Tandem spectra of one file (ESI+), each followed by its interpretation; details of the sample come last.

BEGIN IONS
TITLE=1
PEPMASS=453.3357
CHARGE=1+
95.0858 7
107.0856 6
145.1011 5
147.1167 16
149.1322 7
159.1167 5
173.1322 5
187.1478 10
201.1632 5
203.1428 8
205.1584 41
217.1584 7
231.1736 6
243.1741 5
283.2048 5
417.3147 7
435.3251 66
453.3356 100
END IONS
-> The ion is C30H45O3+. Confidence 1.00. Retention time: 5.2 min.
Peak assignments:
- m/z 95.0858 C7H11+
- m/z 107.0856 C8H11+
- m/z 145.1011 C11H13+
- m/z 147.1167 C11H15+
- m/z 149.1322 C11H17+
- m/z 159.1167 C12H15+
- m/z 173.1322 C13H17+
- m/z 187.1478 C14H19+
- m/z 201.1632 C15H21+
- m/z 203.1428 C14H19O+
- m/z 205.1584 C14H21O+
- m/z 217.1584 C15H21O+
- m/z 231.1736 C16H23O+
- m/z 243.1741 C17H23O+
- m/z 283.2048 C20H27O+
- m/z 417.3147 C30H41O+ (2 H2O lost)
- m/z 435.3251 C30H43O2+ (H2O lost)
- m/z 453.3356 C30H45O3+ precursor

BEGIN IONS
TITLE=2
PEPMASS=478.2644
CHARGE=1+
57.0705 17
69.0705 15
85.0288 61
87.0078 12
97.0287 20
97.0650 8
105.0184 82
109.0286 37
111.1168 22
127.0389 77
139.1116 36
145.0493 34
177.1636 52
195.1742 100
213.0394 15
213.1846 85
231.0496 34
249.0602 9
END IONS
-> Ion C22H40NO10+, likely [M+NH4]+ of C22H36O10; structure open. Confidence 0.96. Retention time: 5.3 min.
Peak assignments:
- m/z 57.0705 C4H9+
- m/z 69.0705 C5H9+
- m/z 85.0288 C4H5O2+
- m/z 87.0078 C3H3O3+
- m/z 97.0287 C5H5O2+
- m/z 97.0650 C6H9O+
- m/z 105.0184 C3H5O4+
- m/z 109.0286 C6H5O2+
- m/z 111.1168 C8H15+
- m/z 127.0389 C6H7O3+
- m/z 139.1116 C9H15O+
- m/z 145.0493 C6H9O4+
- m/z 177.1636 C13H21+
- m/z 195.1742 C13H23O+
- m/z 213.0394 C9H9O6+
- m/z 213.1846 C13H25O2+
- m/z 231.0496 C9H11O7+
- m/z 249.0602 C9H13O8+

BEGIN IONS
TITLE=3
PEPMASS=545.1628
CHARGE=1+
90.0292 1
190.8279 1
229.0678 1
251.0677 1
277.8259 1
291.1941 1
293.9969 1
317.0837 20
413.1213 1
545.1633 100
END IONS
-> Ion C25H30NaO12+, likely [M+Na]+ of C25H30O12; structure open. Class: Benzene and substituted derivatives. Confidence 0.99. Retention time: 5.3 min.
Peak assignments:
- m/z 229.0678 C8H14NaO6+
- m/z 251.0677 C14H12NaO3+
- m/z 317.0837 C11H18NaO9+
- m/z 413.1213 C20H22NaO8+
- m/z 545.1633 C25H30NaO12+ precursor

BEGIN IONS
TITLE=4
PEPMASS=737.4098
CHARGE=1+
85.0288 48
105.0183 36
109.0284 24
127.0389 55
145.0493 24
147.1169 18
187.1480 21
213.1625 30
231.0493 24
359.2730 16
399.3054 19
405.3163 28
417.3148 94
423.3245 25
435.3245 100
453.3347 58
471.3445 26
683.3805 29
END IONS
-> Ion C39H61O13+, likely [M+H]+ of C39H60O13; structure open. Confidence 0.94. Retention time: 5.4 min.
Peak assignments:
- m/z 85.0288 C4H5O2+
- m/z 105.0183 C3H5O4+
- m/z 109.0284 C6H5O2+
- m/z 127.0389 C6H7O3+
- m/z 145.0493 C6H9O4+
- m/z 147.1169 C11H15+
- m/z 187.1480 C14H19+
- m/z 231.0493 C9H11O7+
- m/z 359.2730 C27H35+
- m/z 399.3054 C30H39+
- m/z 405.3163 C29H41O+
- m/z 417.3148 C30H41O+
- m/z 423.3245 C29H43O2+
- m/z 435.3245 C30H43O2+
- m/z 453.3347 C30H45O3+
- m/z 471.3445 C30H47O4+
- m/z 683.3805 C39H55O10+ (3 H2O lost)

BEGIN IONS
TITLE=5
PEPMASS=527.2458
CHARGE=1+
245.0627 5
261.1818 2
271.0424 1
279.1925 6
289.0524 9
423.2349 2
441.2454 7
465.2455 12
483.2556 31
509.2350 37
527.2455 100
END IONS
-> Ion C24H40NaO11+, likely [M+Na]+ of C24H40O11; structure open. Confidence 0.74. Retention time: 5.4 min.
Peak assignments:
- m/z 245.0627 C8H14NaO7+
- m/z 261.1818 C15H26NaO2+
- m/z 279.1925 C15H28NaO3+
- m/z 289.0524 C9H14NaO9+
- m/z 423.2349 C21H36NaO7+
- m/z 441.2454 C21H38NaO8+ (C3H2O3 lost)
- m/z 465.2455 C23H38NaO8+ (CH2O3 lost)
- m/z 483.2556 C23H40NaO9+ (CO2 lost)
- m/z 509.2350 C24H38NaO10+ (H2O lost)
- m/z 527.2455 C24H40NaO11+ precursor

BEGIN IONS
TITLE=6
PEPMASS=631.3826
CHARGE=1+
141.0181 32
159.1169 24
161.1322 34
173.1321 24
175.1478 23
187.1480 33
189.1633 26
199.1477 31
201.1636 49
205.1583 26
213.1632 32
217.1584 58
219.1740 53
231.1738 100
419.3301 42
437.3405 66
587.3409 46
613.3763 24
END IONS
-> The ion is C36H55O9+. Confidence 1.00. Retention time: 5.5 min.
Peak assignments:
- m/z 141.0181 C6H5O4+
- m/z 159.1169 C12H15+
- m/z 161.1322 C12H17+
- m/z 173.1321 C13H17+
- m/z 175.1478 C13H19+
- m/z 187.1480 C14H19+
- m/z 189.1633 C14H21+
- m/z 199.1477 C15H19+
- m/z 201.1636 C15H21+
- m/z 205.1583 C14H21O+
- m/z 213.1632 C16H21+
- m/z 217.1584 C15H21O+
- m/z 219.1740 C15H23O+
- m/z 231.1738 C16H23O+
- m/z 419.3301 C30H43O+
- m/z 437.3405 C30H45O2+

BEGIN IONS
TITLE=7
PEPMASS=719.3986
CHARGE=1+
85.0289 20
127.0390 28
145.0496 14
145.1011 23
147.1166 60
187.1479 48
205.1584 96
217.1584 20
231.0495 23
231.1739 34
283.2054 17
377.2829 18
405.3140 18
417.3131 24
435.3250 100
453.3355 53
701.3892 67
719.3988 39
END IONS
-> The ion is C39H59O12+. Confidence 0.96. Retention time: 5.5 min.
Peak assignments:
- m/z 85.0289 C4H5O2+
- m/z 127.0390 C6H7O3+
- m/z 145.0496 C6H9O4+
- m/z 145.1011 C11H13+
- m/z 147.1166 C11H15+
- m/z 187.1479 C14H19+
- m/z 205.1584 C14H21O+
- m/z 217.1584 C15H21O+
- m/z 231.0495 C9H11O7+
- m/z 231.1739 C16H23O+
- m/z 283.2054 C20H27O+
- m/z 377.2829 C27H37O+
- m/z 405.3140 C29H41O+
- m/z 417.3131 C30H41O+
- m/z 435.3250 C30H43O2+
- m/z 453.3355 C30H45O3+
- m/z 701.3892 C39H57O11+ (H2O lost)
- m/z 719.3988 C39H59O12+ precursor

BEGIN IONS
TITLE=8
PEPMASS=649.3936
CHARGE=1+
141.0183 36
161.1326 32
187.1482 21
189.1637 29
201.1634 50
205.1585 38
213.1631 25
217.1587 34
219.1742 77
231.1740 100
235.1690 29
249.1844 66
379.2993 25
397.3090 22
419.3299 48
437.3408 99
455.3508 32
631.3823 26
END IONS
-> The ion is C36H57O10+. Confidence 1.00. Retention time: 5.5 min.
Peak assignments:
- m/z 141.0183 C6H5O4+
- m/z 161.1326 C12H17+
- m/z 187.1482 C14H19+
- m/z 189.1637 C14H21+
- m/z 201.1634 C15H21+
- m/z 205.1585 C14H21O+
- m/z 213.1631 C16H21+
- m/z 217.1587 C15H21O+
- m/z 219.1742 C15H23O+
- m/z 231.1740 C16H23O+
- m/z 235.1690 C15H23O2+
- m/z 249.1844 C16H25O2+
- m/z 379.2993 C27H39O+
- m/z 397.3090 C27H41O2+
- m/z 419.3299 C30H43O+
- m/z 437.3408 C30H45O2+
- m/z 455.3508 C30H47O3+
- m/z 631.3823 C36H55O9+ (H2O lost)

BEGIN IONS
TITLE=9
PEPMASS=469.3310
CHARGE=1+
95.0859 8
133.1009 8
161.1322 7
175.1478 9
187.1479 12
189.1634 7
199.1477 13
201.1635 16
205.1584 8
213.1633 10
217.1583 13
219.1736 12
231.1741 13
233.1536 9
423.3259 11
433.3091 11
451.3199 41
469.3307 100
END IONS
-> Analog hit: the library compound | C=C(C)C1CCC2(C(=O)O)CCC3(C)C(CCC4C5(C)CCC(=O)C(C)(C)C5C(O)CC43C)C12 | [M+H]+ | delta -2.0157 | -H2. So [M+H]+ of C30H44O4. Treat the relationship as a lead only. Retention time: 5.5 min.
Peak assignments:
- m/z 95.0859 C7H11+
- m/z 133.1009 C10H13+
- m/z 161.1322 C12H17+
- m/z 175.1478 C13H19+
- m/z 187.1479 C14H19+
- m/z 189.1634 C14H21+
- m/z 199.1477 C15H19+
- m/z 201.1635 C15H21+
- m/z 205.1584 C14H21O+
- m/z 213.1633 C16H21+
- m/z 217.1583 C15H21O+
- m/z 219.1736 C15H23O+
- m/z 231.1741 C16H23O+
- m/z 433.3091 C30H41O2+ (2 H2O lost)
- m/z 451.3199 C30H43O3+ (H2O lost)
- m/z 469.3307 C30H45O4+ precursor

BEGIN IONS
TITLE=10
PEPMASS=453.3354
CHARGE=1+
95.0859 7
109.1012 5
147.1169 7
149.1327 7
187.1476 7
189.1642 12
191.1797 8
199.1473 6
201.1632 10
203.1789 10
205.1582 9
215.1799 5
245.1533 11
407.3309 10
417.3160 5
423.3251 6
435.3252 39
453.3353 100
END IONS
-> The ion is C30H45O3+. Possibly formed in the source. Confidence 1.00. Retention time: 5.6 min.
Peak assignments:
- m/z 95.0859 C7H11+
- m/z 109.1012 C8H13+
- m/z 147.1169 C11H15+
- m/z 149.1327 C11H17+
- m/z 187.1476 C14H19+
- m/z 189.1642 C14H21+
- m/z 191.1797 C14H23+
- m/z 199.1473 C15H19+
- m/z 201.1632 C15H21+
- m/z 203.1789 C15H23+
- m/z 205.1582 C14H21O+
- m/z 215.1799 C16H23+
- m/z 245.1533 C16H21O2+
- m/z 407.3309 C29H43O+ (CH2O2 lost)
- m/z 417.3160 C30H41O+ (2 H2O lost)
- m/z 423.3251 C29H43O2+ (CH2O lost)
- m/z 435.3252 C30H43O2+ (H2O lost)
- m/z 453.3353 C30H45O3+ precursor

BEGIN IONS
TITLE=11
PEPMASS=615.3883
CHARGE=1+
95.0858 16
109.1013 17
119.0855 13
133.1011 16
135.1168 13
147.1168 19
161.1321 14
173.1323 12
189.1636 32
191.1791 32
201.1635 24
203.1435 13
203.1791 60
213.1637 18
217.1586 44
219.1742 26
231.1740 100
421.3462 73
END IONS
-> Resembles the [M+H]+ spectrum of a known compound (CC(=O)OCC1(C)C(OC(C)=O)CCC2(C)CC3CCC4=C(CC(=O)C5C4(C)CCC(OC(C)=O)C5(C)C)CC3(C)CC21, m/z 599.3942); the precursor differs by +O. So [M+H]+ of C36H54O8. Treat the relationship as a lead only. Retention time: 5.8 min.
Peak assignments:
- m/z 95.0858 C7H11+
- m/z 109.1013 C8H13+
- m/z 119.0855 C9H11+
- m/z 133.1011 C10H13+
- m/z 135.1168 C10H15+
- m/z 147.1168 C11H15+
- m/z 161.1321 C12H17+
- m/z 173.1323 C13H17+
- m/z 189.1636 C14H21+
- m/z 191.1791 C14H23+
- m/z 201.1635 C15H21+
- m/z 203.1435 C14H19O+
- m/z 203.1791 C15H23+
- m/z 213.1637 C16H21+
- m/z 217.1586 C15H21O+
- m/z 219.1742 C15H23O+
- m/z 231.1740 C16H23O+
- m/z 421.3462 C30H45O+

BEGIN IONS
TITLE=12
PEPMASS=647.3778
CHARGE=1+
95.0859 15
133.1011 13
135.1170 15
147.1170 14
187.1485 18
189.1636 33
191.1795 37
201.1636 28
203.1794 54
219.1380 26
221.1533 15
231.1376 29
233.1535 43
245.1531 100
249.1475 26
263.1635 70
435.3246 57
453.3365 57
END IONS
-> The ion is C36H55O10+. Confidence 0.99. Retention time: 5.8 min.
Peak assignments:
- m/z 95.0859 C7H11+
- m/z 133.1011 C10H13+
- m/z 135.1170 C10H15+
- m/z 147.1170 C11H15+
- m/z 187.1485 C14H19+
- m/z 189.1636 C14H21+
- m/z 191.1795 C14H23+
- m/z 201.1636 C15H21+
- m/z 203.1794 C15H23+
- m/z 219.1380 C14H19O2+
- m/z 221.1533 C14H21O2+
- m/z 231.1376 C15H19O2+
- m/z 233.1535 C15H21O2+
- m/z 245.1531 C16H21O2+
- m/z 249.1475 C15H21O3+
- m/z 263.1635 C16H23O3+
- m/z 435.3246 C30H43O2+
- m/z 453.3365 C30H45O3+

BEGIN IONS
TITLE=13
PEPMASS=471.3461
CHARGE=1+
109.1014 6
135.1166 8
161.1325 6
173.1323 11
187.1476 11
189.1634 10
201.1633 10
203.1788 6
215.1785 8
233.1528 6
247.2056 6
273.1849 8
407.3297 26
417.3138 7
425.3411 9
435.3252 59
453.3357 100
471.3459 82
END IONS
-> The ion is C30H47O4+. Class: Prenol lipids. Confidence 1.00. Retention time: 6.0 min.
Peak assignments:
- m/z 109.1014 C8H13+
- m/z 135.1166 C10H15+
- m/z 161.1325 C12H17+
- m/z 173.1323 C13H17+
- m/z 187.1476 C14H19+
- m/z 189.1634 C14H21+
- m/z 201.1633 C15H21+
- m/z 203.1788 C15H23+
- m/z 215.1785 C16H23+
- m/z 233.1528 C15H21O2+
- m/z 247.2056 C17H27O+
- m/z 273.1849 C18H25O2+
- m/z 407.3297 C29H43O+ (CH2O2 + H2O lost)
- m/z 417.3138 C30H41O+ (3 H2O lost)
- m/z 425.3411 C29H45O2+ (CH2O2 lost)
- m/z 435.3252 C30H43O2+ (2 H2O lost)
- m/z 453.3357 C30H45O3+ (H2O lost)
- m/z 471.3459 C30H47O4+ precursor

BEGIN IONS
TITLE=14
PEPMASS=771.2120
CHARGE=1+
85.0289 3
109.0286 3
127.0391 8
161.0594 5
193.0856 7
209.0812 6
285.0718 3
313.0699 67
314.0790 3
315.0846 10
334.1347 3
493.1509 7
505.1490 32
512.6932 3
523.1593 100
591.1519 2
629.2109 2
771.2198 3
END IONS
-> The ion is C37H39O18+. Confidence 0.98. Retention time: 6.0 min.
Peak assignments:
- m/z 127.0391 C6H7O3+
- m/z 161.0594 C10H9O2+
- m/z 193.0856 C11H13O3+
- m/z 209.0812 C11H13O4+
- m/z 313.0699 C17H13O6+
- m/z 493.1509 C27H25O9+
- m/z 505.1490 C28H25O9+
- m/z 523.1593 C28H27O10+
- m/z 771.2198 C37H39O18+ precursor

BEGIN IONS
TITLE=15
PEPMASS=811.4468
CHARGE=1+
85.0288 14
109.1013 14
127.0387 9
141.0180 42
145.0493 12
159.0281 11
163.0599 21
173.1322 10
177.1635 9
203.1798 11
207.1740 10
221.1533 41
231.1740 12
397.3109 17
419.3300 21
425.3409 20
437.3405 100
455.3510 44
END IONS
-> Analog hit: (3beta,5xi,9xi)-3-{[2-O-(beta-D-Glucopyranosyl)-beta-D-glucopyranosyl]oxy}-23-hydroxyolean-12-en-28-oic acid | CC1(C)CCC2(C(=O)O)CCC3(C)C(=CCC4C5(C)CCC(OC6OC(CO)C(O)C(O)C6OC6OC(CO)C(O)C(O)C6O)C(C)(CO)C5CCC43C)C2C1 | [M+H]+ | delta +13.9793 | +O -H2. That gives C42H66O15 ([M+H]+). The link is tentative. Retention time: 6.0 min.
Peak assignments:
- m/z 85.0288 C4H5O2+
- m/z 109.1013 C8H13+
- m/z 127.0387 C6H7O3+
- m/z 141.0180 C6H5O4+
- m/z 145.0493 C6H9O4+
- m/z 159.0281 C6H7O5+
- m/z 163.0599 C6H11O5+
- m/z 173.1322 C13H17+
- m/z 177.1635 C13H21+
- m/z 203.1798 C15H23+
- m/z 207.1740 C14H23O+
- m/z 221.1533 C14H21O2+
- m/z 397.3109 C27H41O2+
- m/z 425.3409 C29H45O2+
- m/z 437.3405 C30H45O2+
- m/z 455.3510 C30H47O3+

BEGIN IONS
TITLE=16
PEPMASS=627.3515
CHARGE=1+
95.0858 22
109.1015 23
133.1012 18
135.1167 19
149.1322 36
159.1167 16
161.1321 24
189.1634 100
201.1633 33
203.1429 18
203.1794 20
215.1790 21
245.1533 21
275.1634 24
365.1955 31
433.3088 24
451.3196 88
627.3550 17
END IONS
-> The ion is C36H51O9+. Confidence 0.99. Retention time: 6.1 min.
Peak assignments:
- m/z 95.0858 C7H11+
- m/z 109.1015 C8H13+
- m/z 133.1012 C10H13+
- m/z 135.1167 C10H15+
- m/z 149.1322 C11H17+
- m/z 159.1167 C12H15+
- m/z 161.1321 C12H17+
- m/z 189.1634 C14H21+
- m/z 201.1633 C15H21+
- m/z 203.1429 C14H19O+
- m/z 203.1794 C15H23+
- m/z 215.1790 C16H23+
- m/z 245.1533 C16H21O2+
- m/z 275.1634 C17H23O3+
- m/z 365.1955 C20H29O6+
- m/z 433.3088 C30H41O2+
- m/z 451.3196 C30H43O3+
- m/z 627.3550 C36H51O9+ precursor

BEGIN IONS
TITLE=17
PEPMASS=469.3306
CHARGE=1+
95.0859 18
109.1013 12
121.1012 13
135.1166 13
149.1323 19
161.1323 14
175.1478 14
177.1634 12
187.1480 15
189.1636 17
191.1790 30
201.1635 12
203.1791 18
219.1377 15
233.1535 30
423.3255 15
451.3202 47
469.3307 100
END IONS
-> The ion is C30H45O4+. Class: Prenol lipids. Confidence 1.00. Retention time: 6.1 min.
Peak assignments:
- m/z 95.0859 C7H11+
- m/z 109.1013 C8H13+
- m/z 135.1166 C10H15+
- m/z 149.1323 C11H17+
- m/z 161.1323 C12H17+
- m/z 175.1478 C13H19+
- m/z 177.1634 C13H21+
- m/z 187.1480 C14H19+
- m/z 189.1636 C14H21+
- m/z 191.1790 C14H23+
- m/z 201.1635 C15H21+
- m/z 203.1791 C15H23+
- m/z 219.1377 C14H19O2+
- m/z 233.1535 C15H21O2+
- m/z 423.3255 C29H43O2+ (CH2O2 lost)
- m/z 451.3202 C30H43O3+ (H2O lost)
- m/z 469.3307 C30H45O4+ precursor

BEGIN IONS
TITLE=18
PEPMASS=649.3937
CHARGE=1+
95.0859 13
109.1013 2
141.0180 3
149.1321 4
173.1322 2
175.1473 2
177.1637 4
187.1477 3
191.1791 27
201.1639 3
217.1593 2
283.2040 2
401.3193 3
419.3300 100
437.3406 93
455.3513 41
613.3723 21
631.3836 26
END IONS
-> The ion is C36H57O10+. Confidence 0.97. Retention time: 6.2 min.
Peak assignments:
- m/z 95.0859 C7H11+
- m/z 149.1321 C11H17+
- m/z 177.1637 C13H21+
- m/z 191.1791 C14H23+
- m/z 419.3300 C30H43O+
- m/z 437.3406 C30H45O2+
- m/z 455.3513 C30H47O3+
- m/z 613.3723 C36H53O8+ (2 H2O lost)
- m/z 631.3836 C36H55O9+ (H2O lost)

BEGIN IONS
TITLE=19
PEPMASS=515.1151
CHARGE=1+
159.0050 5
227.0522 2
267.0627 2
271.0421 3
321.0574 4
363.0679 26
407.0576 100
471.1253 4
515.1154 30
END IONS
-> Ion C23H24NaO12+, likely [M+Na]+ of C23H24O12; structure open. Confidence 0.94. Retention time: 6.3 min.
Peak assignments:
- m/z 159.0050 C7H4NaO3+
- m/z 363.0679 C15H16NaO9+
- m/z 407.0576 C16H16NaO11+
- m/z 515.1154 C23H24NaO12+ precursor

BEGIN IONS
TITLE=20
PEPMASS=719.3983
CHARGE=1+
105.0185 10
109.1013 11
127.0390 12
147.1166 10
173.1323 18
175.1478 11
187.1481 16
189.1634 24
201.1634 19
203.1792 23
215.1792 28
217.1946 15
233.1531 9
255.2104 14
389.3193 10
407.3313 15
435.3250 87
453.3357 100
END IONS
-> The ion is C39H59O12+. Confidence 0.99. Retention time: 6.3 min.
Peak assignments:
- m/z 105.0185 C3H5O4+
- m/z 109.1013 C8H13+
- m/z 127.0390 C6H7O3+
- m/z 147.1166 C11H15+
- m/z 173.1323 C13H17+
- m/z 175.1478 C13H19+
- m/z 187.1481 C14H19+
- m/z 189.1634 C14H21+
- m/z 201.1634 C15H21+
- m/z 203.1792 C15H23+
- m/z 215.1792 C16H23+
- m/z 217.1946 C16H25+
- m/z 233.1531 C15H21O2+
- m/z 255.2104 C19H27+
- m/z 389.3193 C29H41+
- m/z 407.3313 C29H43O+
- m/z 435.3250 C30H43O2+
- m/z 453.3357 C30H45O3+

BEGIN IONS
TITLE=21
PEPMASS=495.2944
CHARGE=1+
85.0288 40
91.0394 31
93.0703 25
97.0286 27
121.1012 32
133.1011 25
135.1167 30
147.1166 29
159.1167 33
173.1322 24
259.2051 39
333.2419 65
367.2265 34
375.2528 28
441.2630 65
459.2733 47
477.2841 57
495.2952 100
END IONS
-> Ion formula probably C27H43O8+. Confidence 0.81. Retention time: 6.3 min.
Peak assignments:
- m/z 85.0288 C4H5O2+
- m/z 91.0394 C3H7O3+
- m/z 93.0703 C7H9+
- m/z 97.0286 C5H5O2+
- m/z 133.1011 C10H13+
- m/z 135.1167 C10H15+
- m/z 147.1166 C11H15+
- m/z 159.1167 C12H15+
- m/z 173.1322 C13H17+
- m/z 259.2051 C18H27O+
- m/z 333.2419 C21H33O3+
- m/z 367.2265 C24H31O3+
- m/z 375.2528 C23H35O4+
- m/z 441.2630 C27H37O5+ (3 H2O lost)
- m/z 459.2733 C27H39O6+ (2 H2O lost)
- m/z 477.2841 C27H41O7+ (H2O lost)
- m/z 495.2952 C27H43O8+ precursor

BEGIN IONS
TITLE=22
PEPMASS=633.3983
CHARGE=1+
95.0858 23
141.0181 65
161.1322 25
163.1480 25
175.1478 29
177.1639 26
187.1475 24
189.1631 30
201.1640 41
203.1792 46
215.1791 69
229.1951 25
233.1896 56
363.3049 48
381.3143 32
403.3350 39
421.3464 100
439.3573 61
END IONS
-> The ion is C36H57O9+. Confidence 1.00. Retention time: 6.5 min.
Peak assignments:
- m/z 95.0858 C7H11+
- m/z 141.0181 C6H5O4+
- m/z 161.1322 C12H17+
- m/z 163.1480 C12H19+
- m/z 175.1478 C13H19+
- m/z 177.1639 C13H21+
- m/z 187.1475 C14H19+
- m/z 189.1631 C14H21+
- m/z 201.1640 C15H21+
- m/z 203.1792 C15H23+
- m/z 215.1791 C16H23+
- m/z 229.1951 C17H25+
- m/z 233.1896 C16H25O+
- m/z 363.3049 C27H39+
- m/z 381.3143 C27H41O+
- m/z 403.3350 C30H43+
- m/z 421.3464 C30H45O+
- m/z 439.3573 C30H47O2+

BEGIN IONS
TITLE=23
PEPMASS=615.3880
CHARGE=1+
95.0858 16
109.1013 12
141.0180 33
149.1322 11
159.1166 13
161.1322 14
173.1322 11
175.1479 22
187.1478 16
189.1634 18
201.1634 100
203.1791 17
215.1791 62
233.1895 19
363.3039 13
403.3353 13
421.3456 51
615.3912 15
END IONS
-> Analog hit: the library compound | CC(=O)OCC1(C)C(OC(C)=O)CCC2(C)CC3CCC4=C(CC(=O)C5C4(C)CCC(OC(C)=O)C5(C)C)CC3(C)CC21 | [M+H]+ | delta +15.9949 | +O. Likely C36H54O8, observed as [M+H]+. The scaffold is a hypothesis. Retention time: 6.6 min.
Peak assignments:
- m/z 95.0858 C7H11+
- m/z 109.1013 C8H13+
- m/z 141.0180 C6H5O4+
- m/z 149.1322 C11H17+
- m/z 159.1166 C12H15+
- m/z 161.1322 C12H17+
- m/z 173.1322 C13H17+
- m/z 175.1479 C13H19+
- m/z 187.1478 C14H19+
- m/z 189.1634 C14H21+
- m/z 201.1634 C15H21+
- m/z 203.1791 C15H23+
- m/z 215.1791 C16H23+
- m/z 233.1895 C16H25O+
- m/z 421.3456 C30H45O+
- m/z 615.3912 C36H55O8+ precursor

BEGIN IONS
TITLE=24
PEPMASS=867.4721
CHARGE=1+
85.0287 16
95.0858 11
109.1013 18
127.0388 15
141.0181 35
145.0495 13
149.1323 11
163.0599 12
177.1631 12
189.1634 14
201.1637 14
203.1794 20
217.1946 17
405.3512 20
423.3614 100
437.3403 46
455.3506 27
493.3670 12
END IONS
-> The ion is C45H71O16+. Confidence 0.93. Retention time: 6.9 min.
Peak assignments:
- m/z 85.0287 C4H5O2+
- m/z 95.0858 C7H11+
- m/z 109.1013 C8H13+
- m/z 127.0388 C6H7O3+
- m/z 141.0181 C6H5O4+
- m/z 145.0495 C6H9O4+
- m/z 149.1323 C11H17+
- m/z 163.0599 C6H11O5+
- m/z 177.1631 C13H21+
- m/z 189.1634 C14H21+
- m/z 201.1637 C15H21+
- m/z 203.1794 C15H23+
- m/z 217.1946 C16H25+
- m/z 405.3512 C30H45+
- m/z 423.3614 C30H47O+
- m/z 437.3403 C30H45O2+
- m/z 455.3506 C30H47O3+
- m/z 493.3670 C33H49O3+

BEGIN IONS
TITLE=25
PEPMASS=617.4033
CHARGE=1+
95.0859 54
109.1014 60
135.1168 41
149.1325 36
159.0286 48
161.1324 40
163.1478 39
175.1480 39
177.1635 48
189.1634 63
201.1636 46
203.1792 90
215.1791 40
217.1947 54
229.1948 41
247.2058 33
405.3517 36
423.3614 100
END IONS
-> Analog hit: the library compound | CC(=O)OCC1(C)C(OC(C)=O)CCC2(C)CC3CCC4=C(CC(=O)C5C4(C)CCC(OC(C)=O)C5(C)C)CC3(C)CC21 | [M+H]+ | delta +18.0106 | +H2O. That gives C36H57O8+. Likely change: water added: a hydrated form, or a less dehydrated ion of the same compound. The formula is firmer than the structure. Retention time: 6.9 min.
Peak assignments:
- m/z 95.0859 C7H11+
- m/z 109.1014 C8H13+
- m/z 135.1168 C10H15+
- m/z 149.1325 C11H17+
- m/z 159.0286 C6H7O5+
- m/z 161.1324 C12H17+
- m/z 163.1478 C12H19+
- m/z 175.1480 C13H19+
- m/z 177.1635 C13H21+
- m/z 189.1634 C14H21+
- m/z 201.1636 C15H21+
- m/z 203.1792 C15H23+
- m/z 215.1791 C16H23+
- m/z 217.1947 C16H25+
- m/z 229.1948 C17H25+
- m/z 247.2058 C17H27O+
- m/z 405.3517 C30H45+
- m/z 423.3614 C30H47O+

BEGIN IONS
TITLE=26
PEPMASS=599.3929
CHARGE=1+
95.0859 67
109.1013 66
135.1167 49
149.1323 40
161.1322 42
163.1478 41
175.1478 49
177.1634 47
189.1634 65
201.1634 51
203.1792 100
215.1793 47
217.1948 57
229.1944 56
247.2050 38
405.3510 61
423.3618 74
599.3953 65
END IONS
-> The ion is C36H55O7+. Confidence 1.00. Retention time: 6.9 min.
Peak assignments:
- m/z 95.0859 C7H11+
- m/z 109.1013 C8H13+
- m/z 135.1167 C10H15+
- m/z 149.1323 C11H17+
- m/z 161.1322 C12H17+
- m/z 163.1478 C12H19+
- m/z 175.1478 C13H19+
- m/z 177.1634 C13H21+
- m/z 189.1634 C14H21+
- m/z 201.1634 C15H21+
- m/z 203.1792 C15H23+
- m/z 215.1793 C16H23+
- m/z 217.1948 C16H25+
- m/z 229.1944 C17H25+
- m/z 247.2050 C17H27O+
- m/z 405.3510 C30H45+
- m/z 423.3618 C30H47O+
- m/z 599.3953 C36H55O7+ precursor

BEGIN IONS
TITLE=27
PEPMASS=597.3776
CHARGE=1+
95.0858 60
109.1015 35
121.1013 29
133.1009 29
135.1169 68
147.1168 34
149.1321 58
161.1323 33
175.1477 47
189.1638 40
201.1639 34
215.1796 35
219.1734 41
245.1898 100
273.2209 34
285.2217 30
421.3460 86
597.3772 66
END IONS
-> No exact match. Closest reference: a known compound, CC(=O)OCC1(C)C(OC(C)=O)CCC2(C)CC3CCC4C(=CC(=O)C5C(C)(C)C(OC(C)=O)CCC45C)CC3(C)CC21 ([M+H]+ 599.3942), shifted by -2.0157 (-H2). That gives C36H52O7 ([M+H]+). Treat the relationship as a lead only. Retention time: 7.2 min.
Peak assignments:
- m/z 95.0858 C7H11+
- m/z 109.1015 C8H13+
- m/z 133.1009 C10H13+
- m/z 135.1169 C10H15+
- m/z 147.1168 C11H15+
- m/z 149.1321 C11H17+
- m/z 161.1323 C12H17+
- m/z 175.1477 C13H19+
- m/z 189.1638 C14H21+
- m/z 201.1639 C15H21+
- m/z 215.1796 C16H23+
- m/z 219.1734 C15H23O+
- m/z 245.1898 C17H25O+
- m/z 421.3460 C30H45O+
- m/z 597.3772 C36H53O7+ precursor

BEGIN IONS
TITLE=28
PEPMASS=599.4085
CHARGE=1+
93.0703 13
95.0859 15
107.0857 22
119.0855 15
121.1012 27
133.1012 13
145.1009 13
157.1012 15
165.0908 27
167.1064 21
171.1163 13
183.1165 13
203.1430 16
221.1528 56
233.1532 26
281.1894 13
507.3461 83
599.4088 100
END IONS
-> The ion is C40H55O4+. Confidence 0.99. Retention time: 7.3 min.
Peak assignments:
- m/z 93.0703 C7H9+
- m/z 95.0859 C7H11+
- m/z 107.0857 C8H11+
- m/z 119.0855 C9H11+
- m/z 133.1012 C10H13+
- m/z 145.1009 C11H13+
- m/z 157.1012 C12H13+
- m/z 165.0908 C10H13O2+
- m/z 167.1064 C10H15O2+
- m/z 171.1163 C13H15+
- m/z 183.1165 C14H15+
- m/z 203.1430 C14H19O+
- m/z 221.1528 C14H21O2+
- m/z 233.1532 C15H21O2+
- m/z 281.1894 C20H25O+
- m/z 507.3461 C33H47O4+ (C7H8 lost)
- m/z 599.4088 C40H55O4+ precursor

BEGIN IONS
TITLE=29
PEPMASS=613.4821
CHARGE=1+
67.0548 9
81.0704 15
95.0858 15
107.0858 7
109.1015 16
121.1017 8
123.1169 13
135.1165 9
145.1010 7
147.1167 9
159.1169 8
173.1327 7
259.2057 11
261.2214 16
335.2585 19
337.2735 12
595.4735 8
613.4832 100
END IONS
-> Ion C39H65O5+, likely [M+H]+ of C39H64O5; structure open. Class: Glycerolipids. Confidence 0.96. Retention time: 7.5 min.
Peak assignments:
- m/z 67.0548 C5H7+
- m/z 81.0704 C6H9+
- m/z 95.0858 C7H11+
- m/z 107.0858 C8H11+
- m/z 109.1015 C8H13+
- m/z 123.1169 C9H15+
- m/z 135.1165 C10H15+
- m/z 145.1010 C11H13+
- m/z 147.1167 C11H15+
- m/z 159.1169 C12H15+
- m/z 173.1327 C13H17+
- m/z 259.2057 C18H27O+
- m/z 261.2214 C18H29O+
- m/z 335.2585 C21H35O3+
- m/z 337.2735 C21H37O3+
- m/z 595.4735 C39H63O4+ (H2O lost)
- m/z 613.4832 C39H65O5+ precursor

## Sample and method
Organism: Cladrastis kentukea
Acquired on: Orbitrap Fusion
Setting: botanical garden, adult live plants
Material: leaf
Project: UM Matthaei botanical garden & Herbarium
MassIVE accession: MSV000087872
